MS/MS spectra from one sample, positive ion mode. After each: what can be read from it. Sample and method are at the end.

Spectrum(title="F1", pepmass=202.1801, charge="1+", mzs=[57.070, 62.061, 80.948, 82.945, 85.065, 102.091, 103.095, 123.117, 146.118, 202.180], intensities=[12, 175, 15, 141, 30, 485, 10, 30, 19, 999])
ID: Fragment formulas: 146.118 C7H16NO2+, 123.117 C9H15+, 102.091 C5H12NO+, 85.065 C5H9O+, 62.061 C2H8NO+. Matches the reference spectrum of 4-Hydroxy-1-(2-hydroxyethyl)-2,2,6,6-tetramethylpiperidine. Formula C11H23NO2, ion [M+H]+, structure CC1(C)CC(O)CC(C)(C)N1CCO. Regioisomers cannot be ruled out by MS2. RT 16 s.

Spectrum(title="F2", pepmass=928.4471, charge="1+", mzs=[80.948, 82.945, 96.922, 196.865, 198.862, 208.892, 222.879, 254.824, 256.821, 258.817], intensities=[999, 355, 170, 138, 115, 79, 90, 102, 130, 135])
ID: Unassigned. RT 18 s.

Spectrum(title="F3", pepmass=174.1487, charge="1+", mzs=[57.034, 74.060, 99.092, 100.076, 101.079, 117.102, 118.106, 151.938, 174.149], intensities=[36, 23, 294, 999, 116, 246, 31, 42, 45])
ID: Ion formula C9H20NO2+; adduct and structure open. RT 32 s.

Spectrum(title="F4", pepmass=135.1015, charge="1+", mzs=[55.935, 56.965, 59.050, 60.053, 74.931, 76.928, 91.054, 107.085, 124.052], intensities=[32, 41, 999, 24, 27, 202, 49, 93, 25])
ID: C6H15O3+; most likely C6H14O3 as [M+H]+. No structure assigned. Class: Organooxygen compounds. RT 37 s.
Ranked candidates for C6H14O3 [M+H]+: Diglyme, COCCOCCOC 4% | poly(propylene glycol) macromolecule, CC(O)COC(C)CO 3% | 1,1'-oxydi-2-propanol, CC(O)COCC(C)O 3% | other 90%

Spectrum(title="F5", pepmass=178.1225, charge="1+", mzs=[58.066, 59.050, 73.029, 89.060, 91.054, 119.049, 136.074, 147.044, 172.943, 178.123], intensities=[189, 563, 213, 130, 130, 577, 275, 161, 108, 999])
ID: C11H16NO+; most likely C11H15NO as [M+H]+. No structure assigned. RT 61 s.

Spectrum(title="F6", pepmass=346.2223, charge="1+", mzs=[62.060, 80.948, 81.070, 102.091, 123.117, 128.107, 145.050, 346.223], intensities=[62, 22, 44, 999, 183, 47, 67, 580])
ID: C17H32NO6+; most likely C17H31NO6 as [M+H]+. No structure assigned. RT 67 s.
Ranked candidates for C17H31NO6 [M+H]+: CC1(C)CC(OC(=O)CCC(=O)OCCO)CC(C)(C)N1CCO (in silico) 16% | CC1(C)CC(OCCOC(=O)CCC(=O)O)CC(C)(C)N1CCO (in silico) 5% | other 79%

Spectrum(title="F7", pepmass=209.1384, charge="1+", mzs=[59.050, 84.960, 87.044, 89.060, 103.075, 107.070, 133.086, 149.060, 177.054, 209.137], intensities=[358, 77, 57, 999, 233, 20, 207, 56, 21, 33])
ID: Main product ions: 133.086 C6H13O3+, 103.075 C5H11O2+, 89.060 C4H9O2+, 59.050 C3H7O+. C9H21O5+; most likely C9H20O5 as [M+H]+. No structure assigned. Class: Organooxygen compounds. RT 68 s.
Ranked candidates for C9H20O5 [M+H]+: 2-[2-[2-(2-hydroxyethoxy)ethoxy]ethoxy]propan-1-ol, CC(CO)OCCOCCOCCO (in silico) 16% | COCCOCCOCCOCCO 6% | other 78%

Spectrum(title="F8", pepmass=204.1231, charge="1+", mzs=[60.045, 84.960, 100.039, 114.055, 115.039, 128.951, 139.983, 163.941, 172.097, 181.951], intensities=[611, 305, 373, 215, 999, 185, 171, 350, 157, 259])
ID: Ion formula C9H18NO4+; adduct and structure open. RT 73 s.

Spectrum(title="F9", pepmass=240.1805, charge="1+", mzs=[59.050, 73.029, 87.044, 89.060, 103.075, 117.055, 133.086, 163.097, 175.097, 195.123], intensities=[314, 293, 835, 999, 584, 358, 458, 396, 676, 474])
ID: C10H26NO5+; most likely C10H22O5 as [M+NH4]+. No structure assigned. Class: Organooxygen compounds. RT 76 s.
Ranked candidates for C10H22O5 [M+NH4]+: Tetraglyme, COCCOCCOCCOCCOC 13% | other 87%

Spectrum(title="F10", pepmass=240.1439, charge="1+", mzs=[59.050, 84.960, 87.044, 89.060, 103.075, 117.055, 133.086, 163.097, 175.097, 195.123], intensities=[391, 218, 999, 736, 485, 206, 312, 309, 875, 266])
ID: Ion formula C9H22NO6+; adduct and structure open. RT 80 s.

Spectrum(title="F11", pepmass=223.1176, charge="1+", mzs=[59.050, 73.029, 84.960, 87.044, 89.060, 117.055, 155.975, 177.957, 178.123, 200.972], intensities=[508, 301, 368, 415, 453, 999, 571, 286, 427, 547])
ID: C9H19O6+; most likely C9H18O6 as [M+H]+. No structure assigned. RT 81 s.

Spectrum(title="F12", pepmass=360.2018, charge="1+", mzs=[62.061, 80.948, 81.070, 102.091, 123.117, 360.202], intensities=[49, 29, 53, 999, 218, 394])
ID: C17H30NO7+; most likely C17H29NO7 as [M+H]+. No structure assigned. RT 82 s.
Ranked candidates for C17H29NO7 [M+H]+: CC1(C)CC(OC(=O)CC(CC(=O)O)C(=O)O)CC(C)(C)N1CCO (in silico) 13% | other 87%

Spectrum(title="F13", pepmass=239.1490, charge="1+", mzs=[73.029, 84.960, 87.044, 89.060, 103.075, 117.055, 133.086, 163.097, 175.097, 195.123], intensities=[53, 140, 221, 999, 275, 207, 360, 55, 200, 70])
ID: C10H23O6+; most likely C10H22O6 as [M+H]+. No structure assigned. Class: Organooxygen compounds. RT 82 s.
Ranked candidates for C10H22O6 [M+H]+: pentaethylene glycol, OCCOCCOCCOCCOCCO 30% | other 70%

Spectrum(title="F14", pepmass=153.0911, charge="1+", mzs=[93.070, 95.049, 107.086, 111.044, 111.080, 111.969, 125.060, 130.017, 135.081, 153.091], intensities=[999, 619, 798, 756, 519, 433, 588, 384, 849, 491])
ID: Ion formula C9H13O2+; adduct and structure open. RT 85 s.

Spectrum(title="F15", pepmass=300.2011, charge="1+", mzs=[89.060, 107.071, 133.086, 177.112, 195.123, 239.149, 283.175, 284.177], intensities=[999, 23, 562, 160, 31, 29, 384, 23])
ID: Fragments: 283.175 C12H27O7+, 133.086 C6H13O3+, 89.060 C4H9O2+. C12H26O7, seen as [M+NH4]+; assigned to Hexaethylene glycol, OCCOCCOCCOCCOCCOCCO. Class: Organooxygen compounds. RT 88 s.
Ranked candidates for C12H26O7 [M+NH4]+: Hexaethylene glycol, OCCOCCOCCOCCOCCOCCO 95% | other 5%

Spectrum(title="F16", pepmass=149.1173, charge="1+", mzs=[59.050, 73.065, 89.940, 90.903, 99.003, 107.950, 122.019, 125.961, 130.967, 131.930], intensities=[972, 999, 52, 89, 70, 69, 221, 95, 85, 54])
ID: Fragments: 73.065 C4H9O+, 59.050 C3H7O+. C7H17O3+; most likely C7H16O3 as [M+H]+. No structure assigned. Class: Organooxygen compounds. RT 88 s.

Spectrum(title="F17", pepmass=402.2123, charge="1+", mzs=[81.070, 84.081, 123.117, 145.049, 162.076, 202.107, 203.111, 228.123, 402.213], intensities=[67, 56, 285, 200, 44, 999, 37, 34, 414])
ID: Assigned ions: 202.107 C9H16NO4+, 123.117 C9H15+. C19H32NO8+; most likely C19H31NO8 as [M+H]+. No structure assigned. Class: Carboxylic acids and derivatives. RT 91 s.
Ranked candidates for C19H31NO8 [M+H]+: CC1(C)CC(OC(=O)CCC(=O)O)CC(C)(C)N1CCOC(=O)CCC(=O)O (in silico) 22% | other 78%

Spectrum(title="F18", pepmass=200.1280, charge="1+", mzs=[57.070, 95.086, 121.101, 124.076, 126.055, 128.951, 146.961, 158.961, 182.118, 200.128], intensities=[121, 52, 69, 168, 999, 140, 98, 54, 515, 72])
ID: Fragments: 182.118 C10H16NO2+, 126.055 C6H8NO2+, 124.076 C7H10NO+, 57.070 C4H9+. C10H18NO3+; most likely C10H17NO3 as [M+H]+. No structure assigned. RT 95 s.

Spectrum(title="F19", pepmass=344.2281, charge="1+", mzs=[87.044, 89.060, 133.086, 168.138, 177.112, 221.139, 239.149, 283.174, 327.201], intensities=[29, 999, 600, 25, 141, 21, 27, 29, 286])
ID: C14H30O8, seen as [M+NH4]+; assigned to heptaethylene glycol, OCCOCCOCCOCCOCCOCCOCCO. Class: Organooxygen compounds. RT 98 s.
Ranked candidates for C14H30O8 [M+NH4]+: heptaethylene glycol, OCCOCCOCCOCCOCCOCCOCCO 96% | other 4%

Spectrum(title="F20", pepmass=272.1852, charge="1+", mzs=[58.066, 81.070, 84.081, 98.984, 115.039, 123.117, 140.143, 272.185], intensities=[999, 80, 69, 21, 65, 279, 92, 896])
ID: C14H26NO4+; most likely C14H25NO4 as [M+H]+. No structure assigned. Class: Fatty Acyls. RT 100 s.
Ranked candidates for C14H25NO4 [M+H]+: COC(=O)CCC(=O)OC1CC(C)(C)NC(C)(C)C1 25% | CC1(C)CC(OC(=O)CCCC(=O)O)CC(C)(C)N1 23% | CC(CC(=O)OC1CC(C)(C)NC(C)(C)C1)C(=O)O 4% | other 48%

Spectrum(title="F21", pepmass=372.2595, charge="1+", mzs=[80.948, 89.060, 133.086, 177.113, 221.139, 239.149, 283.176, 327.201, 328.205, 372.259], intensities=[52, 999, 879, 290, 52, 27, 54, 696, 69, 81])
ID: C16H38NO8+; most likely C16H34O8 as [M+NH4]+. No structure assigned. Class: Organooxygen compounds. RT 100 s.
Ranked candidates for C16H34O8 [M+NH4]+: CCOCCOCCOCCOCCOCCOCCOCCO 20% | other 80%

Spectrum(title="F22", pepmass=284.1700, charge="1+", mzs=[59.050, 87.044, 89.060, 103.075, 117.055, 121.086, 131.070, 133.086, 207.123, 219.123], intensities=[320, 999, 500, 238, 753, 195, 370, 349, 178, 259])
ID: C11H26NO7+; most likely C11H22O7 as [M+NH4]+. No structure assigned. RT 101 s.

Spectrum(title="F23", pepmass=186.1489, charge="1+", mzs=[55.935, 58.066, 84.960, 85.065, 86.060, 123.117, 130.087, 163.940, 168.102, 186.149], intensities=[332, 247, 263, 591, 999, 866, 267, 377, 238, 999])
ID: Ion formula C10H20NO2+; adduct and structure open. RT 101 s.

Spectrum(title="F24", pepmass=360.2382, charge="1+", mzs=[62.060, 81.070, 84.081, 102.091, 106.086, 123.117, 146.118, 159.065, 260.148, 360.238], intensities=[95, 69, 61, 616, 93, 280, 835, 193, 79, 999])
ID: C18H34NO6+; most likely C18H33NO6 as [M+H]+. No structure assigned. RT 107 s.
Ranked candidates for C18H33NO6 [M+H]+: COC(=O)CCC(=O)OC1CC(C)(C)N(OCC(C)(C)O)C(C)(C)C1 4% | CC(C)(O)CON1C(C)(C)CC(OC(=O)CCCC(=O)O)CC1(C)C 3% | CC1(C)CC(O)CC(C)(C)N1CCOCCOC(=O)CCCC(=O)O (in silico) 3% | other 90%

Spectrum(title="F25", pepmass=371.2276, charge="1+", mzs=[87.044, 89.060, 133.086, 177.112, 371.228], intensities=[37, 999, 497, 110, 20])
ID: Main product ions: 177.112 C8H17O4+, 133.086 C6H13O3+, 89.060 C4H9O2+. C16H34O9, seen as [M+H]+; assigned to Octaethylene glycol, OCCOCCOCCOCCOCCOCCOCCOCCO. Class: Organooxygen compounds. RT 108 s.
Ranked candidates for C16H34O9 [M+H]+: Octaethylene glycol, OCCOCCOCCOCCOCCOCCOCCOCCO 92% | other 8%

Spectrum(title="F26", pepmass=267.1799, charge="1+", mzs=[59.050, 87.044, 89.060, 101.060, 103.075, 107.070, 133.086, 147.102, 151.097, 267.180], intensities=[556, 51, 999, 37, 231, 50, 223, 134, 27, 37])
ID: Ion formula C12H27O6+; adduct and structure open. Class: Organooxygen compounds. RT 108 s.

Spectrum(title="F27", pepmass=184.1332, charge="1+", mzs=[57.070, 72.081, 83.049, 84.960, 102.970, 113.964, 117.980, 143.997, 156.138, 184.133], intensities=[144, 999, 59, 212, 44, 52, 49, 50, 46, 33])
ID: Ion formula C10H18NO2+; adduct and structure open. Class: Carboxylic acids and derivatives. RT 109 s.

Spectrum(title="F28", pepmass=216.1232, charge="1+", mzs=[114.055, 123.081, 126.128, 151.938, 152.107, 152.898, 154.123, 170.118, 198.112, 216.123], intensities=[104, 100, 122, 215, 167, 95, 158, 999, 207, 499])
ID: Assigned ions: 198.112 C10H16NO3+, 170.118 C9H16NO2+, 154.123 C9H16NO+, 152.107 C9H14NO+. Ion formula C10H18NO4+; adduct and structure open. RT 111 s.

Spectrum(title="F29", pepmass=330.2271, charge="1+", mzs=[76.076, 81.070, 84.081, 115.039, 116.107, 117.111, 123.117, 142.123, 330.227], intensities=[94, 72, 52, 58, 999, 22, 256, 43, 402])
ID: C17H32NO5+; most likely C17H31NO5 as [M+H]+. No structure assigned. Class: Fatty Acyls. RT 113 s.
Ranked candidates for C17H31NO5 [M+H]+: COCCN1C(C)(C)CC(OC(=O)CCCC(=O)O)CC1(C)C (in silico) 9% | COCCN1C(C)(C)CC(OC(=O)CCC(=O)OC)CC1(C)C (in silico) 6% | other 85%

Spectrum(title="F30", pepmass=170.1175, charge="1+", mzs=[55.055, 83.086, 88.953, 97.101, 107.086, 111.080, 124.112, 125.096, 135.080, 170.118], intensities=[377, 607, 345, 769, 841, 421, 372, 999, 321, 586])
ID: Main product ions: 125.096 C8H13O+, 111.080 C7H11O+, 107.086 C8H11+, 97.101 C7H13+, 83.086 C6H11+, 55.055 C4H7+. Ion formula C9H16NO2+; adduct and structure open. Possibly an in-source product of F28. RT 114 s.

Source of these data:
Source given for the study: environmental samples
MS platform: Q Exactive
Preparation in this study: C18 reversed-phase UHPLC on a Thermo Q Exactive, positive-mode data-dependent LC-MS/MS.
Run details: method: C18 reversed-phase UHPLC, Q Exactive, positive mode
Dataset: EMP 500 Metabolomics
MassIVE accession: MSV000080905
